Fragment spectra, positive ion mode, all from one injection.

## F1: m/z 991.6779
86.097; 2 / 104.107; 52 C5H14NO+ / 105.111; 3 / 125.000; 4 / 184.074; 100 C5H15NO4P+ / 185.077; 5 / 258.111; 3 / 313.274; 3 / 478.331; 5 / 479.334; 1 / 496.342; 16 / 497.345; 4
Annotation: The ion is C48H101N2O14P2+. Elutes at 1484 s.

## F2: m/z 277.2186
91.055; 36 C7H7+ / 93.070; 100 C7H9+ / 94.074; 8 / 95.086; 31 C7H11+ / 97.102; 6 C7H13+ / 105.070; 26 C8H9+ / 107.086; 77 C8H11+ / 108.089; 7 / 109.102; 20 C8H13+ / 117.070; 9 C9H9+ / 119.086; 21 C9H11+ / 121.102; 89 C9H13+ / 122.105; 10 / 123.117; 7 C9H15+ / 131.086; 12 C10H11+ / 133.102; 47 C10H13+ / 134.105; 6 / 135.117; 95 C10H15+ / 136.121; 11 / 143.086; 5 C11H11+ / 145.102; 8 C11H13+ / 147.117; 16 C11H15+ / 149.024; 20 / 149.133; 51 C11H17+ / 150.136; 7 / 159.117; 15 C12H15+ / 161.133; 8 C12H17+ / 163.149; 10 C12H19+ / 171.117; 6 / 173.133; 9 C13H17+ / 185.133; 6 / 199.149; 4 C15H19+ loss of C3H10O2 / 221.154; 5 C14H21O2+ loss of C4H8 / 235.170; 6 C15H23O2+ loss of C3H6 / 259.206; 4 C18H27O+ loss of H2O / 277.217; 37 C18H29O2+ precursor
Annotation: The ion is C18H29O2+. Elutes at 1357 s.

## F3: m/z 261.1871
91.055; 35 C7H7+ / 93.070; 19 C7H9+ / 95.086; 21 C7H11+ / 105.070; 38 C8H9+ / 107.086; 14 C8H11+ / 117.070; 37 C9H9+ / 119.086; 41 C9H11+ / 121.102; 12 C9H13+ / 129.070; 19 C10H9+ / 131.086; 69 C10H11+ / 132.089; 8 / 133.101; 29 C10H13+ / 135.081; 8 C9H11O+ / 141.070; 19 C11H9+ / 143.086; 11 C11H11+ / 145.102; 51 C11H13+ / 146.105; 8 / 147.081; 28 C10H11O+ / 147.117; 9 C11H15+ / 155.086; 9 / 157.102; 8 C12H13+ / 159.081; 26 C11H11O+ / 159.117; 23 C12H15+ / 169.102; 34 / 173.098; 7 C12H13O+ loss of C5H12O / 173.132; 10 C13H17+ loss of C4H8O2 / 183.117; 8 C14H15+ loss of C3H10O2 / 185.133; 16 C14H17+ loss of C3H8O2 / 187.112; 13 C13H15O+ loss of C4H10O / 187.149; 100 C14H19+ loss of C3H6O2 / 188.152; 16 / 201.127; 8 C14H17O+ loss of C3H8O / 201.165; 14 C15H21+ loss of C2H4O2 / 211.149; 23 C16H19+ loss of CH6O2 / 229.159; 24 C16H21O+ loss of CH4O / 261.185; 7 C17H25O2+ precursor
Annotation: The ion is C17H25O2+. Elutes at 1323 s.

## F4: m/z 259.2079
91.055; 21 C7H7+ / 93.070; 6 C7H9+ / 95.086; 6 C7H11+ / 105.070; 94 C8H9+ / 106.075; 8 / 117.070; 63 C9H9+ / 119.085; 27 C9H11+ / 129.070; 20 C10H9+ / 131.086; 58 C10H11+ / 132.091; 6 / 133.101; 100 C10H13+ / 134.106; 11 / 143.086; 25 C11H11+ / 145.101; 23 C11H13+ / 147.117; 14 C11H15+ / 157.102; 15 C12H13+ / 159.117; 93 C12H15+ / 160.120; 11 / 161.133; 6 C12H17+ loss of C6H10O / 169.103; 7 / 171.118; 22 C13H15+ loss of C5H12O / 172.120; 7 / 173.133; 58 C13H17+ loss of C5H10O / 174.136; 9 / 185.133; 35 C14H17+ loss of C4H10O / 187.148; 15 C14H19+ loss of C4H8O / 199.148; 24 C15H19+ loss of C3H8O / 229.159; 7 C16H21O+ loss of C2H6 / 241.194; 5
Annotation: The ion is C18H27O+. Likely class: Fatty Acyls. Elutes at 1361 s.

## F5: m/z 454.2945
102.128; 7 C6H16N+ / 109.101; 4 C8H13+ / 155.009; 5 / 176.128; 45 C8H18NO3+ / 282.279; 9 C18H36NO+ / 313.275; 100 C19H37O3+ / 314.278; 20
Annotation: LPE 16:0, C21H44NO7P, [M+H]+; lysophosphatidylethanolamine by its class-specific fragments. Elutes at 1489 s.

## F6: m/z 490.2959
86.097; 1 / 104.108; 53 C5H14NO+ / 105.110; 3 / 125.000; 3 / 184.074; 100 C5H15NO4P+ / 185.077; 5 / 258.111; 2 / 307.227; 3 / 472.283; 4 C24H43NO6P+ loss of H2O / 473.287; 1 / 490.294; 14 C24H45NO7P+ precursor
Annotation: [M+H]+ of LPC 16:3, C24H44NO7P (rule-based lipid annotation). Elutes at 1341 s.

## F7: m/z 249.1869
91.054; 48 C7H7+ / 92.059; 5 / 93.070; 100 C7H9+ / 94.073; 9 / 95.086; 33 C7H11+ / 105.070; 45 C8H9+ / 106.074; 5 / 107.086; 73 C8H11+ / 108.089; 7 / 109.102; 15 C8H13+ / 117.070; 9 C9H9+ / 119.086; 35 C9H11+ / 120.089; 6 / 121.101; 80 C9H13+ / 122.105; 12 / 129.070; 8 C10H9+ / 131.086; 11 C10H11+ / 133.101; 46 C10H13+ / 134.106; 6 / 135.117; 44 C10H15+ / 136.121; 6 / 143.086; 6 / 145.101; 11 C11H13+ / 147.117; 32 C11H15+ / 148.121; 5 / 149.133; 11 C11H17+ / 157.102; 7 / 159.117; 6 C12H15+ loss of C4H10O2 / 161.095; 6 / 161.132; 5 C12H17+ loss of C4H8O2 / 171.117; 11 C13H15+ loss of C3H10O2 / 175.112; 6 C12H15O+ loss of C4H10O / 189.164; 7 C14H21+ loss of C2H4O2 / 207.138; 6 C13H19O2+ loss of C3H6 / 213.164; 7 C16H21+ loss of 2 H2O / 249.186; 16 C16H25O2+ precursor
Annotation: The ion is C16H25O2+. Elutes at 1271 s.

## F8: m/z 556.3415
104.107; 60 C5H14NO+ / 105.070; 4 C8H9+ / 105.110; 4 / 125.000; 4 / 184.074; 100 C5H15NO4P+ / 185.076; 5 / 239.236; 7 / 258.109; 4 / 313.275; 16 C19H37O3+ / 538.333; 5 C29H49NO6P+ loss of H2O / 556.341; 16 C29H51NO7P+ precursor
Annotation: Fragments are those of a lysophosphatidylcholine. Mass fits LPC 21:5, C29H50NO7P, as [M+H]+. Elutes at 1454 s.

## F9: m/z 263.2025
91.055; 46 C7H7+ / 93.070; 75 C7H9+ / 95.086; 32 C7H11+ / 105.070; 56 C8H9+ / 107.086; 72 C8H11+ / 109.101; 17 C8H13+ / 117.070; 15 C9H9+ / 119.086; 44 C9H11+ / 121.102; 62 C9H13+ / 122.104; 9 / 129.071; 12 C10H9+ / 131.086; 18 C10H11+ / 133.102; 100 C10H13+ / 134.104; 10 / 135.081; 8 C9H11O+ / 135.118; 56 C10H15+ / 143.085; 10 C11H11+ / 145.102; 17 C11H13+ / 147.117; 65 C11H15+ / 148.121; 8 / 149.096; 7 C10H13O+ / 149.133; 19 C11H17+ / 157.102; 15 / 159.117; 11 C12H15+ / 161.096; 7 C11H13O+ / 161.132; 10 C12H17+ / 171.117; 20 / 175.113; 8 / 187.149; 13 C14H19+ loss of C3H8O2 / 189.128; 7 C13H17O+ loss of C4H10O / 189.164; 34 C14H21+ loss of C3H6O2 / 203.180; 8 C15H23+ loss of C2H4O2 / 213.165; 21 C16H21+ loss of CH6O2 / 214.168; 8 / 231.175; 10 C16H23O+ loss of CH4O / 263.202; 13 C17H27O2+ precursor
Annotation: The ion is C17H27O2+. Elutes at 1353 s.

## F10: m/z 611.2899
465.230; 1 C29H29N4O2+ / 494.269; 1 C33H36NO3+ / 537.250; 2 C32H33N4O4+ loss of C3H6O2 / 538.259; 9 C34H36NO5+ loss of CH3N3O / 539.263; 3 / 551.266; 1 C33H35N4O4+ loss of C2H4O2 / 552.268; 1 / 565.283; 3 C34H37N4O4+ loss of CH2O2 / 566.287; 1 / 567.299; 15 C34H39N4O4+ loss of CO2 / 568.302; 5 / 569.304; 1 / 579.261; 1 / 609.271; 1 / 611.289; 100 C35H39N4O6+ precursor
Annotation: Ion C35H39N4O6+, likely [M+H]+ of C35H38N4O6; structure open. Likely class: Tetrapyrroles and derivatives. Elutes at 1427 s.

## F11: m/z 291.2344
91.054; 34 C7H7+ / 93.070; 94 C7H9+ / 94.074; 8 / 95.086; 33 C7H11+ / 97.102; 6 C7H13+ / 105.070; 28 C8H9+ / 107.086; 79 C8H11+ / 108.089; 8 / 109.102; 23 C8H13+ / 117.070; 10 C9H9+ / 119.086; 25 C9H11+ / 121.102; 97 C9H13+ / 122.105; 10 / 123.117; 8 C9H15+ / 131.086; 13 C10H11+ / 133.101; 50 C10H13+ / 134.105; 6 / 135.117; 100 C10H15+ / 136.121; 12 / 143.086; 6 C11H11+ / 145.101; 10 C11H13+ / 147.117; 24 C11H15+ / 149.133; 60 C11H17+ / 150.136; 7 / 159.117; 22 C12H15+ / 161.133; 14 C12H17+ / 163.112; 6 C11H15O+ / 163.149; 13 C12H19+ / 171.117; 10 / 173.133; 15 C13H17+ / 175.149; 14 C13H19+ / 185.133; 9 / 199.148; 6 / 241.196; 8 C18H25+ loss of CH6O2 / 259.206; 13 C18H27O+ loss of CH4O / 291.233; 32 C19H31O2+ precursor
Annotation: The ion is C19H31O2+. Likely class: Fatty Acyls. Elutes at 1432 s.

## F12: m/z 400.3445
85.028; 29 C4H5O2+ / 86.032; 1 / 95.086; 2 C7H11+ / 97.101; 1 / 109.101; 2 C8H13+ / 123.118; 1 C9H15+ / 137.059; 1 C8H9O2+ / 144.102; 8 C7H14NO2+ / 184.073; 2 / 239.237; 8 C16H31O+ / 240.235; 4 / 257.247; 1 C16H33O2+ / 341.269; 23 C20H37O4+ loss of C3H9N / 342.273; 5 / 355.191; 1 / 400.343; 100 C23H46NO4+ precursor
Annotation: Lipid: CAR 16:0 (C23H45NO4, [M+H]+). Elutes at 1270 s.

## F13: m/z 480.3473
86.097; 1 / 104.107; 100 C5H14NO+ / 105.111; 5 / 125.000; 7 C2H6O4P+ / 133.102; 1 / 184.074; 19 C5H15NO4P+ / 185.078; 1 / 199.037; 1 / 223.063; 2 / 299.062; 1 / 313.273; 3 / 339.289; 6 C21H39O3+ / 340.295; 1 / 379.338; 1 / 380.337; 1 / 383.331; 2 / 397.348; 16 / 398.350; 9 / 399.355; 2 / 415.358; 3 / 416.362; 2 / 480.346; 26 C24H51NO6P+ precursor
Annotation: Ion C24H51NO6P+, likely [M+H]+ of C24H50NO6P; structure open. Likely class: Glycerophospholipids. Elutes at 1492 s.

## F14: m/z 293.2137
93.070; 2 / 95.086; 3 / 105.070; 2 / 107.086; 3 / 109.065; 2 / 109.101; 2 / 111.044; 12 C6H7O2+ / 119.086; 2 / 121.102; 3 / 123.117; 2 / 125.060; 3 / 133.101; 3 / 135.081; 2 / 135.117; 5 C10H15+ / 137.060; 100 C8H9O2+ / 137.133; 2 / 138.064; 3 / 147.117; 5 C11H15+ / 149.096; 3 / 149.133; 2 / 151.076; 2 / 151.112; 2 / 161.096; 5 C11H13O+ / 161.133; 2 / 163.112; 4 / 165.091; 3 / 175.112; 4 C12H15O+ / 179.107; 3 / 193.124; 2 / 203.180; 7 C15H23+ loss of C3H6O3 / 213.165; 3 / 221.190; 2 / 231.175; 11 C16H23O+ loss of C2H6O2 / 249.186; 9 C16H25O2+ loss of C2H4O / 275.202; 2 / 277.180; 13 C17H25O3+ loss of CH4
Annotation: Level 4: C18H29O3+. Elutes at 1282 s.

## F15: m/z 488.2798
86.097; 1 / 104.107; 54 C5H14NO+ / 105.111; 2 / 125.000; 4 / 184.074; 100 C5H15NO4P+ / 185.077; 5 / 258.111; 2 / 305.213; 2 / 470.269; 4 C24H41NO6P+ loss of H2O / 488.278; 11 C24H43NO7P+ precursor
Annotation: Fragments are those of a lysophosphatidylcholine. Mass fits LPC 16:4, C24H42NO7P, as [M+H]+. The chain is known only by its carbons and double bonds. Elutes at 1311 s.

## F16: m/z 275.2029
91.055; 77 C7H7+ / 93.070; 30 C7H9+ / 95.086; 35 C7H11+ / 105.070; 86 C8H9+ / 107.086; 33 C8H11+ / 109.102; 20 C8H13+ / 117.070; 28 C9H9+ / 119.086; 82 C9H11+ / 120.089; 9 / 121.102; 27 C9H13+ / 129.070; 11 C10H9+ / 131.086; 42 C10H11+ / 133.102; 100 C10H13+ / 134.105; 10 / 135.117; 16 C10H15+ / 141.070; 8 C11H9+ / 143.086; 11 C11H11+ / 145.101; 36 C11H13+ / 147.117; 58 C11H15+ / 148.121; 9 / 149.097; 8 C10H13O+ / 157.102; 13 C12H13+ / 159.117; 34 C12H15+ / 161.133; 38 C12H17+ / 169.102; 13 / 171.117; 12 C13H15+ / 173.133; 30 C13H17+ / 175.149; 10 C13H19+ / 183.117; 12 / 187.113; 10 C13H15O+ loss of C5H12O / 197.133; 10 C15H17+ loss of C3H10O2 / 219.138; 8 C14H19O2+ loss of C4H8 / 229.160; 7 C16H21O+ loss of C2H6O / 239.180; 11 C18H23+ loss of 2 H2O / 257.190; 11 C18H25O+ loss of H2O / 275.201; 72 C18H27O2+ precursor
Annotation: The ion is C18H27O2+. Likely class: Fatty Acyls. Elutes at 1334 s.

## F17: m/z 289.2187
91.055; 85 C7H7+ / 93.070; 21 C7H9+ / 95.086; 30 C7H11+ / 105.070; 85 C8H9+ / 107.086; 21 C8H11+ / 109.102; 17 C8H13+ / 117.070; 41 C9H9+ / 119.086; 72 C9H11+ / 121.102; 21 C9H13+ / 129.070; 20 C10H9+ / 131.086; 56 C10H11+ / 133.102; 75 C10H13+ / 135.118; 16 C10H15+ / 141.070; 25 C11H9+ / 143.086; 14 C11H11+ / 145.102; 40 C11H13+ / 147.117; 45 C11H15+ / 155.086; 11 C12H11+ / 157.101; 21 C12H13+ / 159.117; 36 C12H15+ / 161.133; 40 C12H17+ / 169.102; 31 / 171.117; 25 C13H15+ / 173.133; 100 C13H17+ / 174.137; 15 / 175.149; 18 C13H19+ / 183.118; 38 / 187.112; 15 C13H15O+ / 197.133; 18 / 201.128; 16 C14H17O+ loss of C5H12O / 213.164; 11 C16H21+ loss of C3H8O2 / 215.180; 25 C16H23+ loss of C3H6O2 / 229.196; 10 C17H25+ loss of C2H4O2 / 239.180; 32 C18H23+ loss of CH6O2 / 257.191; 33 C18H25O+ loss of CH4O / 289.218; 48 C19H29O2+ precursor
Annotation: The ion is C19H29O2+. Elutes at 1397 s.

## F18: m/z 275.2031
91.055; 50 C7H7+ / 93.070; 21 C7H9+ / 95.086; 18 C7H11+ / 105.070; 82 C8H9+ / 106.073; 7 / 107.086; 20 C8H11+ / 109.065; 6 C7H9O+ / 109.101; 15 C8H13+ / 117.070; 19 C9H9+ / 119.086; 84 C9H11+ / 120.089; 9 / 121.101; 16 C9H13+ / 129.070; 7 C10H9+ / 131.085; 31 C10H11+ / 133.101; 100 C10H13+ / 134.105; 11 / 135.117; 9 C10H15+ / 143.087; 6 / 145.101; 27 C11H13+ / 147.117; 71 C11H15+ / 148.120; 9 / 149.096; 13 C10H13O+ / 157.101; 8 C12H13+ / 159.117; 26 C12H15+ / 161.133; 19 C12H17+ / 163.112; 6 C11H15O+ / 171.117; 7 C13H15+ / 173.133; 13 C13H17+ / 175.148; 6 C13H19+ / 183.118; 9 / 185.133; 11 C14H17+ loss of C4H10O2 / 197.133; 6 C15H17+ loss of C3H10O2 / 203.145; 6 C14H19O+ loss of C4H8O / 239.181; 7 C18H23+ loss of 2 H2O / 257.190; 11 C18H25O+ loss of H2O / 275.201; 88 C18H27O2+ precursor
Annotation: The ion is C18H27O2+. Likely class: Fatty Acyls. Elutes at 1276 s.

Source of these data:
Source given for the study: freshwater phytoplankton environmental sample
Mass spectrometer: impact
Run details: material: plankton net biomass from pond surface water; method: C18 reversed-phase, ESI positive, Bruker Impact HD QTOF; extract: 75% methanol in water; setting: eutrophic fishpond
Title: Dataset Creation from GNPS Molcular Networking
